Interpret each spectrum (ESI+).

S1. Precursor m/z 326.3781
**MAJOR [over 50%]** 326.378 [C22H48N+ (precursor)]
**MODERATE [10 to 50%]** 186.221 [C12H28N+]
**MINOR [up to 10%]** 187.223, 184.205 [C12H26N+]
What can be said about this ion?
[M]+ of C22H48N: Didecyl-dimethylammonium, CCCCCCCCCC[N+](C)(C)CCCCCCCCCC, or an isomer much like it. Elutes at 7.7 min.
Candidates for C22H48N [M]+, with the chance of each: 48% Didecyl-dimethylammonium, CCCCCCCCCC[N+](C)(C)CCCCCCCCCC; 52% other

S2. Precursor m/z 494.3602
**MAJOR [over 50%]** 322.346 [C22H44N+]
**MODERATE [10 to 50%]** 340.356 [C22H46NO+], 323.349, 494.359 [C25H53NO6P+ (precursor)]
**MINOR [up to 10%]** 155.010 [C3H8O5P+], 420.323 [C22H47NO4P+ (C3H6O2 lost)], 341.360, 476.348 [C25H51NO5P+ (H2O lost)], 324.351, 477.351, 98.984, 421.327, 142.026, 98.095
Which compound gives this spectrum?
Lipid LPE O-20:1 (C25H52NO6P, [M+H]+), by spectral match. Double-bond position and branching are not determined. Elutes at 7.9 min.

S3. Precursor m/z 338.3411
**MAJOR [over 50%]** 135.116 [C10H15+], 149.131 [C11H17+], 121.100 [C9H13+], 139.110, 338.340 [C22H44NO+ (precursor)], 303.302 [C22H39+ (H2O + NH3 lost)], 107.085 [C8H11+], 114.090 [C6H12NO+], 109.100 [C8H13+]
**MODERATE [10 to 50%]** 97.100 [C7H13+], 321.312 [C22H41O+ (NH3 lost)], 100.074 [C5H10NO+], 125.096 [C8H13O+], 95.084 [C7H11+], 163.146, 97.063, 156.136, 111.079 [C7H11O+], 142.121 [C8H16NO+], 296.327, 111.116 [C8H15+], 153.125, 93.071 [C7H9+], 128.106 [C7H14NO+], 177.161, 198.184 [C12H24NO+], 170.152, 167.143 [C11H19O+], 184.168 [C11H22NO+], 137.131 [C10H17+], 123.115, 237.220 [C16H29O+], 240.229, 233.226, 304.305, 254.245 [C16H32NO+ (C6H12 lost)]
What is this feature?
Ion C22H44NO+, likely [M+H]+ of C22H43NO; structure open. Elutes at 10.5 min.

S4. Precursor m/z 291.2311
**MAJOR [over 50%]** 179.106 [C11H15O2+]
**MODERATE [10 to 50%]** 180.109, 235.173
**MINOR [up to 10%]** 115.967, 148.043, 144.937, 289.187, 179.139, 236.178, 224.026, 225.084, 117.957, 191.098, 208.934, 185.017, 194.932, 166.998, 181.996, 182.941, 189.867, 203.108, 181.112, 193.931, 197.111, 133.063, 207.117, 276.203, 185.136, 163.932, 244.932, 150.099, 155.022, 157.891, 183.000, 215.957, 90.915
Identity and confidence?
Composition C19H31O2+; not identified further. Elutes at 8.1 min.

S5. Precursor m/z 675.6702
**MAJOR [over 50%]** 338.339 [C22H44NO+]
**MODERATE [10 to 50%]** 321.312 [C22H41O+], 339.341, 303.301 [C17H39N2O2+]
**MINOR [up to 10%]** 149.131 [C11H17+], 135.115 [C10H15+], 322.315, 111.117 [C8H15+], 125.132 [C9H17+], 163.146, 226.214 [C14H28NO+], 142.124, 198.183 [C12H24NO+], 114.090 [C6H12NO+], 177.163 [C13H21+], 128.106 [C7H14NO+], 282.277 [C18H36NO+], 340.345, 184.168 [C11H22NO+], 268.260, 111.078, 296.290, 121.100, 139.109, 240.230, 304.304, 191.177, 156.138, 170.151, 153.126, 97.101, 125.096, 212.198, 199.189, 151.148, 167.141
Annotation?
Composition C44H87N2O2+; not identified further. Elutes at 10.5 min.

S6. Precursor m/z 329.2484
**MAJOR [over 50%]** 145.101 [C11H13+], 173.132 [C13H17+], 147.117 [C11H15+], 131.086 [C10H11+], 119.086 [C9H11+], 329.249 [C22H33O2+ (precursor)], 159.117 [C12H15+], 161.132 [C12H17+], 133.101 [C10H13+], 185.132 [C14H17+], 259.168
**MODERATE [10 to 50%]** 117.070 [C9H9+], 135.117 [C10H15+], 143.086 [C11H11+], 107.087 [C8H11+], 171.116 [C13H15+], 95.087 [C7H11+], 175.149, 105.071, 149.132 [C11H17+], 157.100 [C12H13+], 129.070 [C10H9+], 169.101 [C13H13+], 91.054 [C7H7+], 293.223 [C22H29+ (2 H2O lost)], 189.163 [C14H21+], 183.117 [C14H15+], 311.235 [C22H31O+ (H2O lost)], 109.100 [C8H13+], 187.146 [C14H19+], 201.164 [C15H21+], 227.180, 93.070 [C7H9+], 106.075, 161.096, 146.104
Best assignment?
Tentative: FA 22:6 (C22H32O2, [M+H]+). Double-bond position and branching are not determined. Elutes at 8.5 min.

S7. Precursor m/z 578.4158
**MAJOR [over 50%]** 184.073 [C5H15NO4P+]
**MODERATE [10 to 50%]** 395.351 [C25H47O3+], 578.415 [C30H61NO7P+ (precursor)], 104.107 [C5H14NO+], 125.001, 185.076, 155.008
**MINOR [up to 10%]** 408.347 [C25H46NO3+], 396.357, 173.023, 184.113 [C13H14N+], 285.171, 560.403 [C30H59NO6P+ (H2O lost)], 98.983 [H4O4P+], 163.015 [C5H8O4P+], 258.109 [C8H21NO6P+], 279.158 [C16H23O4+], 465.231, 491.238, 489.263, 167.106 [C10H15O2+], 95.085 [C7H11+], 434.253, 58.082, 254.145, 561.406, 188.013, 305.282 [C21H37O+], 209.191, 119.089, 192.952, 417.206, 124.081, 179.045, 293.908, 389.417
Which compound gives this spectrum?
lysophosphatidylcholine; LPC 22:1; C30H60NO7P; [M+H]+. Elutes at 7.9 min.

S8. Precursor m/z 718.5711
**MAJOR [over 50%]** 184.073 [C5H15NO4P+]
**MODERATE [10 to 50%]** 339.288 [C21H39O3+], 185.075
**MINOR [up to 10%]** 125.001, 718.567 [C40H81NO7P+ (precursor)], 579.531 [C37H71O4+], 455.135, 661.297, 308.292 [C20H38NO+], 409.177, 340.293, 293.282, 378.279, 580.550, 375.215, 186.077, 195.176, 129.116, 478.318, 55.909, 181.025, 166.062, 254.015, 413.284, 557.743, 181.958, 360.186, 62.913, 473.839, 343.152, 166.092, 171.146, 265.252, 99.080, 211.939, 217.167
Best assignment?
Level 3: PC O-32:1 | C40H80NO7P | [M+H]+. Sum composition; the individual chains are not resolved. Elutes at 9.3 min.

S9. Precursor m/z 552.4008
**MAJOR [over 50%]** 184.073 [C5H15NO4P+]
**MODERATE [10 to 50%]** 104.107 [C5H14NO+], 552.399 [C28H59NO7P+ (precursor)], 369.334 [C23H45O3+]
**MINOR [up to 10%]** 534.388 [C28H57NO6P+ (H2O lost)], 185.077, 125.000 [C2H6O4P+], 105.111, 370.339, 258.111, 166.062, 155.009, 285.953, 367.319, 98.983, 382.338, 321.211, 173.017, 339.216, 369.375, 199.038, 186.073, 314.996, 408.143, 390.838, 475.314, 107.085, 181.023, 390.154, 104.076, 161.160, 380.121, 412.105, 426.119, 240.099, 295.297
Best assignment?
Fragments are those of a lysophosphatidylcholine. Mass fits LPC 20:0, C28H58NO7P, as [M+H]+. The spectrum gives chain length, not branching or attachment site. Elutes at 7.7 min.

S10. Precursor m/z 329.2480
**MAJOR [over 50%]** 145.102 [C11H13+], 131.086 [C10H11+], 329.251, 119.086 [C9H11+], 159.117 [C12H15+], 133.101 [C10H13+], 147.118, 161.132 [C12H17+], 105.070 [C8H9+], 185.132 [C14H17+], 201.165, 155.085, 117.069 [C9H9+]
**MODERATE [10 to 50%]** 173.133 [C13H17+], 143.085 [C11H11+], 129.069 [C10H9+], 175.147 [C13H19+], 169.102 [C13H13+], 259.170 [C17H23O2+ (C5H10 lost)], 171.116 [C13H15+], 215.180 [C16H23+], 107.086 [C8H11+], 91.053 [C7H7+], 135.116 [C10H15+], 187.112, 187.147 [C14H19+], 157.102 [C12H13+], 123.117 [C9H15+], 93.068, 175.113, 247.167 [C16H23O2+ (C6H10 lost)], 121.101 [C9H13+], 95.085 [C7H11+], 167.083, 199.111, 269.227 [C20H29+ (C2H4O2 lost)]
What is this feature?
[M+H]+ of C22H32O2. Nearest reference: FA 22:6; the fit is partial. Double-bond position and branching are not determined. Elutes at 8.5 min.

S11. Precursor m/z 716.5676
**MAJOR [over 50%]** 264.270 [C18H34N+]
**MODERATE [10 to 50%]** 184.074 [C12H10NO+], 252.269 [C17H34N+], 518.493 [C34H64NO2+], 265.272, 536.505 [C34H66NO3+], 282.281 [C18H36NO+]
**MINOR [up to 10%]** 506.493 [C33H64NO2+], 519.499, 537.510, 520.507 [C34H66NO2+], 272.258 [C16H34NO2+], 698.557 [C40H76NO8+ (H2O lost)], 253.273, 507.491, 283.282, 135.119, 699.556, 255.254, 521.502, 266.281, 247.242, 254.245, 121.099, 522.526, 577.557, 339.288, 538.508, 273.267, 125.003, 314.265, 524.972, 340.295, 680.531, 315.270, 161.140
What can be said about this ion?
Level 3: C40H77NO9 | [M+H]+ | HexCer 34:1;O3 or isomer. Elutes at 11.0 min.

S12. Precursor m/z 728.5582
**MAJOR [over 50%]** 337.274 [C21H37O3+], 184.073 [C5H15NO4P+]
**MODERATE [10 to 50%]** 339.286 [C21H39O3+], 392.289 [C20H43NO4P+], 589.555 [C39H73O3+], 338.275, 155.008, 307.297 [C21H39O+], 119.085 [C9H11+], 247.237, 121.104, 294.316 [C20H40N+], 587.536 [C39H71O3+], 123.116 [C9H15+], 504.339, 505.354, 107.085 [C8H11+], 306.279 [C20H36NO+], 263.232, 506.360 [C26H53NO6P+], 111.117 [C8H15+], 207.790, 140.113, 307.911, 345.905, 133.107, 253.787, 494.532 [C33H68NO+], 97.103, 692.376, 108.998, 146.093, 147.078, 289.333
**MINOR [up to 10%]** 191.008, 397.021
What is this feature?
Composition C41H79NO7P+; not identified further. Class: Glycerophospholipids. Elutes at 8.7 min.

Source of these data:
Sample origin: Homo sapiens
Mass spectrometer: maXis
Material: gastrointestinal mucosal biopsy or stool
Method: organic extract, maXis
Title: Human dataset
Repository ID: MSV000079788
